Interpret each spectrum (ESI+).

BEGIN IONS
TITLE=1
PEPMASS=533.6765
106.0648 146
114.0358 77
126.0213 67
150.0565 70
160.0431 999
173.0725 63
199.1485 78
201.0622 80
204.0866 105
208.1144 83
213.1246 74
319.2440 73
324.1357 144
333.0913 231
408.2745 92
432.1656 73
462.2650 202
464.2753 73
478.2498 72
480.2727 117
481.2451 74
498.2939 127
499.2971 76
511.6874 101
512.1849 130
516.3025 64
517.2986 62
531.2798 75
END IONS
No annotation. Retention 258 s.

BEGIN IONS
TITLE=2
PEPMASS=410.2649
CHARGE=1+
84.0455 38
86.0953 75 C5H12N+
104.0543 47
116.0696 243 C5H10NO2+
120.0809 40 C8H10N+
131.0860 45 C10H11+
136.0741 41 C8H10NO+
149.0943 50
160.0452 101
166.1224 41 C10H16NO+
168.1398 432 C10H18NO+
194.1178 45 C11H16NO2+
196.1338 999 C11H18NO2+
197.1346 116
213.1269 95 C15H17O+
221.1329 42 C17H17+
267.2044 135 C15H27N2O2+
293.1871 53 C16H25N2O3+
295.2015 938 C16H27N2O3+
296.1621 44
296.2032 119
324.1403 44
363.1171 45
390.2350 37
391.2573 44
408.1903 82
408.2512 46
410.2668 185 C21H36N3O5+ (precursor)
END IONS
C21H36N3O5+; most likely C21H35N3O5 as [M+H]+. No structure assigned. Class: Carboxylic acids and derivatives. Retention 250 s.

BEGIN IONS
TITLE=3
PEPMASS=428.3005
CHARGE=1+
85.0283 51 C4H5O2+
107.0827 29
119.0835 28
121.1008 67 C9H13+
122.0276 34
130.0477 69
137.0981 65
139.0783 25
144.1037 51
157.1007 35 C12H13+
164.0396 68
165.0951 28
185.1293 26
235.1464 33 C18H19+
249.1851 53 C16H25O2+
263.1638 34
276.2348 37 C18H30NO+
277.2135 28 C18H29O2+
295.2448 28 C22H31+
395.2817 31
411.2968 35
412.2835 29
413.3029 38
426.1876 68
426.2231 26
426.2751 45
426.3210 30
428.3007 999 C23H42NO6+ (precursor)
END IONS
[M+H]+ of CAR 16:2;O2, C23H41NO6 (rule-based lipid annotation). Retention 320 s.

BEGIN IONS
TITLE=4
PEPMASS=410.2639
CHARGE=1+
104.0537 21
110.0739 23
116.0707 259 C5H10NO2+
120.0814 35
159.1161 27
160.0423 53
168.1391 357 C10H18NO+
169.1406 37
176.1120 20
194.1215 30
196.1342 999 C11H18NO2+
197.1347 144
207.1402 20
213.1252 65
217.1572 39
233.1529 42 C15H21O2+
267.2063 125 C15H27N2O2+
268.2115 20
293.1858 42 C16H25N2O3+
295.2026 923 C16H27N2O3+
296.2079 161
297.2058 24
311.2140 32
395.2992 20
408.2548 35
410.2630 181 C21H36N3O5+ (precursor)
END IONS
C21H36N3O5+; most likely C21H35N3O5 as [M+H]+. No structure assigned. Retention 251 s.

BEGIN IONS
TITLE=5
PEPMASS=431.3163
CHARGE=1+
95.0860 131 C7H11+
113.0963 96 C7H13O+
121.1012 166 C9H13+
122.0284 110
129.0673 119
131.0851 94 C10H11+
133.1001 96 C10H13+
135.1160 112 C10H15+
145.1023 198 C11H13+
149.1323 125 C11H17+
159.1170 122 C12H15+
160.0452 93
161.1333 129 C12H17+
185.1309 127 C14H17+
201.1259 108 C14H17O+
213.1642 195 C16H21+
293.2037 145
295.2276 216 C18H31O3+
311.2135 93
381.3208 105
395.2987 135
399.3273 114
411.2852 171
413.3045 999 C27H41O3+ (loss of H2O)
414.3080 390
416.2487 124
429.2949 183
431.3141 539 C27H43O4+ (precursor)
END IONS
The ion is C27H43O4+. Retention 287 s.

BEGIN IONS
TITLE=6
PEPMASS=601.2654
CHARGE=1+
86.0961 25
130.0487 25
159.0851 26
160.0448 28
212.1312 30
225.1002 47
243.1129 48 C14H15N2O2+
255.1081 22
257.1301 22
271.1429 92
284.1166 22
285.1229 114 C16H17N2O3+
299.0887 24
299.1389 999 C17H19N2O3+
300.1434 184
301.1495 40
303.1371 138
304.1397 40
462.2661 60
463.2689 37
464.2710 67 C31H34N3O+
465.2607 30
480.2887 23
481.2806 25
502.2272 22
599.2388 25
599.3345 28
601.2653 75 C33H37N4O7+ (precursor)
END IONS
C33H37N4O7+; most likely C33H36N4O7 as [M+H]+. No structure assigned. Retention 303 s.

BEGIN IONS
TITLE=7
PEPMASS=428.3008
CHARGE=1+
81.0689 48 C6H9+
85.0295 91 C4H5O2+
95.0839 33 C7H11+
120.0910 41
121.1010 64 C9H13+
123.0789 25 C8H11O+
133.1014 29 C10H13+
135.1170 28 C10H15+
137.0966 30 C9H13O+
144.1026 53 C7H14NO2+
145.1009 32 C11H13+
147.1179 48 C11H15+
171.1180 26 C13H15+
174.0686 35
213.1641 49 C16H21+
223.1686 30 C14H23O2+
225.1828 28 C14H25O2+
231.1748 81 C16H23O+
249.1857 165 C16H25O2+
315.1936 27 C20H27O3+
339.2195 34
393.2765 29
409.2180 25
413.3078 89
414.3126 32
426.1885 38
426.2841 121
428.2989 999 C23H42NO6+ (precursor)
END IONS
CAR 16:2;O2, C23H41NO6, [M+H]+; acylcarnitine by its class-specific fragments. Retention 311 s.

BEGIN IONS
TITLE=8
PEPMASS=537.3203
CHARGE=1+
85.0284 9 C4H5O2+
120.0834 6 C5H14NS+
126.0224 56 C2H8NO3S+
144.1023 12 C7H14NO2+
159.1177 6 C12H15+
205.1952 6 C15H25+
251.2025 9 C16H27O2+
268.2308 8
287.2249 39
288.2230 6
325.2374 21 C19H33O4+
353.2371 11 C17H37O5S+
358.2045 26 C18H32NO4S+
376.2133 12 C18H34NO5S+
411.3199 19 C23H43N2O4+
412.3069 136 C23H42NO5+
413.3091 28
517.3240 6
519.3350 6
534.2785 6
535.3026 37
537.3203 999 C25H49N2O8S+ (precursor)
END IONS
C25H49N2O8S+; most likely C25H48N2O8S as [M+H]+. No structure assigned. Retention 281 s.
Possible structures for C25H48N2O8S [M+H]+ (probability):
C[N+](C)(C)CC(CC(=O)[O-])OC(=O)CCCCCCCCCCCCCCC(=O)NCCS(=O)(=O)O (in silico) 0.19
other 0.81

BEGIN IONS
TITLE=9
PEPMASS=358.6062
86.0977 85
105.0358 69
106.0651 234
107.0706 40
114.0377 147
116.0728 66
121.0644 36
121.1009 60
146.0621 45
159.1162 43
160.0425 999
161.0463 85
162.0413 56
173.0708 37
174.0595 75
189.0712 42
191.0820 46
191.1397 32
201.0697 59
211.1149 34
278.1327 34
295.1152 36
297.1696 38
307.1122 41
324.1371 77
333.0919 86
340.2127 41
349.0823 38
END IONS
Not annotated. Retention 268 s.

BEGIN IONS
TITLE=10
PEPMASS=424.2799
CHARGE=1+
81.0699 69 C6H9+
87.0971 34
116.0714 145 C5H10NO2+
126.0244 47
160.0444 100
168.1401 524
169.1001 47 C13H13+
169.1401 82
187.1479 49 C14H19+
189.0831 39
189.1240 45 C8H17N2O3+
194.1218 45
196.1341 999 C11H18NO2+
197.1371 117
208.0653 38
211.1417 40
243.2062 38
264.1719 40
281.2265 51 C21H29+
309.2174 859 C17H29N2O3+
310.2172 57 C21H28NO+
311.2227 46
335.2408 38
378.2384 35
387.2598 52
408.2404 68
422.2557 73
424.2784 160 C22H38N3O5+ (precursor)
END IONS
C22H38N3O5+; most likely C22H37N3O5 as [M+H]+. No structure assigned. Retention 278 s.

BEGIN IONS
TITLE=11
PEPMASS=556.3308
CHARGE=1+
126.0238 135
136.0754 94 C8H10NO+
157.1008 111 C12H13+
159.1158 123 C12H15+
161.1335 137 C12H17+
173.1359 189 C10H21S+
189.1650 104
199.1522 112 C12H23S+
253.1917 155
269.1914 146
321.2665 94
367.2981 151 C26H39O+
377.2825 210 C27H37O+
378.2835 105
395.2950 270
396.2974 103
440.2744 161
455.3151 112
502.2967 457 C29H44NO4S+ (loss of 3 H2O)
503.3007 256 C26H47O7S+ (loss of C3H3N)
518.2924 150
520.3095 999 C29H46NO5S+ (loss of 2 H2O)
521.3152 247
522.3158 253
536.3018 97
537.3192 97
553.2878 105
554.2315 120
END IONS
The ion is C29H50NO7S+. Retention 285 s.

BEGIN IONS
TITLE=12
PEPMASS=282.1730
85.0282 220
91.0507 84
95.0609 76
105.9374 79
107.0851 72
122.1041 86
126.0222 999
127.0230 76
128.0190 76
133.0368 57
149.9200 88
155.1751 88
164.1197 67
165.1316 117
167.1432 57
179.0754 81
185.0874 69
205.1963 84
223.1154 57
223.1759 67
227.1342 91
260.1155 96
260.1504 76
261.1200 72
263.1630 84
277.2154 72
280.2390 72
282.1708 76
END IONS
Unassigned. Retention 305 s.

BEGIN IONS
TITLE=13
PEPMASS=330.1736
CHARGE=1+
88.0373 27
107.0855 30 C8H11+
122.0271 78 C3H8NO2S+
130.0505 30 C5H8NO3+
139.0208 60 C7H7OS+
141.1276 217 C9H17O+
161.0953 22
163.1504 23
195.1202 20
208.1698 236 C13H22NO+
209.1537 301 C13H21O2+
210.1568 28
223.1183 21
224.1432 19
225.1310 681 C13H21OS+
226.1366 92
226.1794 55 C13H24NO2+
241.1245 32 C13H21O2S+ (loss of C3H7NO2)
244.1360 78 C12H22NO2S+ (loss of C4H6O2)
245.1404 24
266.1557 69 C15H24NOS+ (loss of CH2O2 + H2O)
284.1712 30
285.1811 40
294.1513 22
312.1619 304 C16H26NO3S+ (loss of H2O)
313.1489 113 C16H25O4S+ (loss of NH3)
314.1513 34
330.1741 999 C16H28NO4S+ (precursor)
END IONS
C16H28NO4S+; most likely C16H27NO4S as [M+H]+. No structure assigned. Retention 294 s.

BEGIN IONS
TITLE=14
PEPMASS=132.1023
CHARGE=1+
86.0955 999 C5H12N+ (loss of CH2O2)
87.0974 99
100.9454 42
115.9462 30
132.1031 342 C6H14NO2+ (precursor)
END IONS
C6H14NO2+; most likely C6H13NO2 as [M+H]+. No structure assigned. Class: Carboxylic acids and derivatives. Retention 321 s.
Possible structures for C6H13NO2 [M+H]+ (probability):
Leucine, CC(C)CC(N)C(=O)O 0.34
other 0.66

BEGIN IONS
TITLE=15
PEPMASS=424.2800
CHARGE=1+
116.0693 171 C5H10NO2+
122.0257 34
125.0611 34
126.0240 63
130.0533 41
143.0845 38
155.0827 43 C7H11N2O2+
160.0445 115
161.0915 43 C6H13N2O3+
163.1105 81
168.1396 598 C10H18NO+
193.1391 34
194.1187 38
196.1332 999 C11H18NO2+
197.1362 105
201.1251 37
209.1339 36
245.1567 62
254.1410 35
255.1060 37
264.1718 34
281.2256 105 C21H29+
283.2102 36
293.2147 44
309.2184 655 C17H29N2O3+
310.2247 66
371.2499 37
424.2761 206 C22H38N3O5+ (precursor)
END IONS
C22H38N3O5+; most likely C22H37N3O5 as [M+H]+. No structure assigned. Retention 279 s.

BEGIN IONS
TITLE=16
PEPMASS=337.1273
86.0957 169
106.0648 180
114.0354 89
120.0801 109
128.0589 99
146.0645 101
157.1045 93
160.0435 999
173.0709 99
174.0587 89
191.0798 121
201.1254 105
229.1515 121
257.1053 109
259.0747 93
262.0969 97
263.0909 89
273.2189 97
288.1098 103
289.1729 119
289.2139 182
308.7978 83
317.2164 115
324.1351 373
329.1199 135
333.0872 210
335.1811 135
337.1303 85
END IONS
Unassigned. Retention 245 s.

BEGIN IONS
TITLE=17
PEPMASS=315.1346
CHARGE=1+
81.0686 75 C6H9+
116.0709 141 C5H10NO2+
182.0984 62
199.0870 107 C12H11N2O+
210.0924 165 C14H12NO+
211.0858 132 C13H11N2O+
212.0982 82
215.1036 71 C9H15N2O4+
224.1079 79 C15H14NO+ (loss of C2H5NO3)
227.0930 93
227.1194 339 C14H15N2O+ (loss of C3H4O3)
228.1235 79
240.0955 73
255.1121 339 C15H15N2O2+ (loss of C2H4O2)
267.1724 140
269.1293 182 C16H17N2O2+ (loss of CH2O2)
269.1896 60
270.1164 126
272.1198 88
287.1401 405 C16H19N2O3+ (loss of CO)
288.1386 105
295.2206 74
297.1230 583 C17H17N2O3+ (loss of H2O)
299.1447 154
305.1267 59
313.1815 211
313.2175 131
315.1330 999 C17H19N2O4+ (precursor)
END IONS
C17H19N2O4+; most likely C17H18N2O4 as [M+H]+. No structure assigned. Retention 263 s.

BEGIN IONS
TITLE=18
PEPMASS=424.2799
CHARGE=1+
85.0265 31
106.0649 27
114.0440 28
116.0402 29
116.0701 197 C5H10NO2+
129.0719 33
136.0764 36
159.1194 27
160.0453 28
168.1391 493 C10H18NO+
169.1020 32
169.1397 43
175.0740 30
194.1153 51
196.1336 999 C11H18NO2+
197.1378 143
243.1482 36
264.1698 28
265.9681 29
281.2209 73 C16H29N2O2+
301.1817 29
309.1775 35
309.2173 502 C17H29N2O3+
310.2234 68
339.2045 35
404.2247 28
422.7358 38
424.2752 189
END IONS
C22H38N3O5+; most likely C22H37N3O5 as [M+H]+. No structure assigned. Retention 280 s.

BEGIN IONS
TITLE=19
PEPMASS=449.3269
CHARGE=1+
107.0867 189 C8H11+
110.0738 156
121.1015 380 C9H13+
131.0837 254 C10H11+
145.1054 204
159.1197 230
161.1351 159
183.1133 174
197.1305 154 C15H17+
212.1558 148
255.2113 271 C19H27+
256.2121 148
270.1964 148
271.2034 432 C19H27O+
273.2263 389
289.2184 182 C19H29O2+
395.2968 360 C27H39O2+ (loss of 3 H2O)
411.2946 295
412.2147 148
413.3053 999 C27H41O3+ (loss of 2 H2O)
414.3051 169
430.3058 221
431.3160 856 C27H43O4+ (loss of H2O)
432.3199 293
433.3024 182
447.2260 191
447.3120 259
449.3264 525 C27H45O5+ (precursor)
END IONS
The ion is C27H45O5+. Retention 302 s.

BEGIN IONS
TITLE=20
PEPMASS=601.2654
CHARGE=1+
164.0406 32
211.1260 20
227.1436 31
239.1206 27
240.1250 21
243.1091 36
271.1448 59 C16H19N2O2+
272.1474 28
285.1232 109 C16H17N2O3+
299.1385 999 C17H19N2O3+
300.1423 184
301.1180 21
303.1341 219 C16H19N2O4+
304.1340 31
337.2552 40
338.2629 21
462.2652 38
463.2722 31
464.2616 56 C32H34NO2+
480.2783 33
500.2865 37
504.2848 25
581.3250 21
599.2495 31
599.3284 24
END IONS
C33H37N4O7+; most likely C33H36N4O7 as [M+H]+. No structure assigned. Class: Tetrapyrroles and derivatives. Retention 304 s.

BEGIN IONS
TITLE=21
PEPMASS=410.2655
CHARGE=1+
116.0708 138 C5H10NO2+
118.0860 22
120.0817 43 C8H10N+
155.0783 21
160.0448 37
168.1388 343 C10H18NO+
169.1438 26
194.1192 37
196.1345 999 C11H18NO2+
197.1375 93
213.1247 20
217.1590 50 C15H21O+
267.2057 102 C15H27N2O2+
268.2131 27
295.2025 744 C16H27N2O3+
296.2038 140
408.2239 27
408.2375 30
410.2642 135 C21H36N3O5+ (precursor)
END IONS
C21H36N3O5+; most likely C21H35N3O5 as [M+H]+. No structure assigned. Retention 252 s.

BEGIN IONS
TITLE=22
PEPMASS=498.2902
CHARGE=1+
86.0951 91 C5H12N+
126.0228 316 C2H8NO3S+
130.0492 113 C5H8NO3+
133.1023 108 C10H13+
135.0821 105
145.0990 147
171.1192 142 C10H19S+
183.1192 96 C11H19S+
185.1357 89 C11H21S+
189.1241 96
199.1512 130 C12H23S+
208.0663 125
213.1668 131 C13H25S+
263.1819 100
319.2466 137
337.2514 295 C24H33O+
382.2109 97
462.2632 999 C26H40NO4S+ (loss of 2 H2O)
463.2709 470
464.2650 119
465.2657 92
467.2700 121
478.2492 148
479.2313 98
480.2754 252 C26H42NO5S+ (loss of H2O)
481.2880 112
496.2781 180
498.2954 108
END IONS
The ion is C26H44NO6S+. Class: Steroids and steroid derivatives. Retention 293 s.

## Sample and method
Species: Mus musculus
Mass spectrometer: maXis
Preparation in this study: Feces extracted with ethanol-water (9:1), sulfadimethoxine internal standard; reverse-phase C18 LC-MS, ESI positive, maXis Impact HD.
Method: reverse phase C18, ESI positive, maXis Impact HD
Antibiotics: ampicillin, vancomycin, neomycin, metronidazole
Health: NASH, obesity, HCC,CD8KO, ABX
Material: feces
Extract: ethanol-water (9:1)
Time: 11 months
Genotype: Cd8a knockout
Strain: C57Bl/6
Treatment: high-fat diet
Data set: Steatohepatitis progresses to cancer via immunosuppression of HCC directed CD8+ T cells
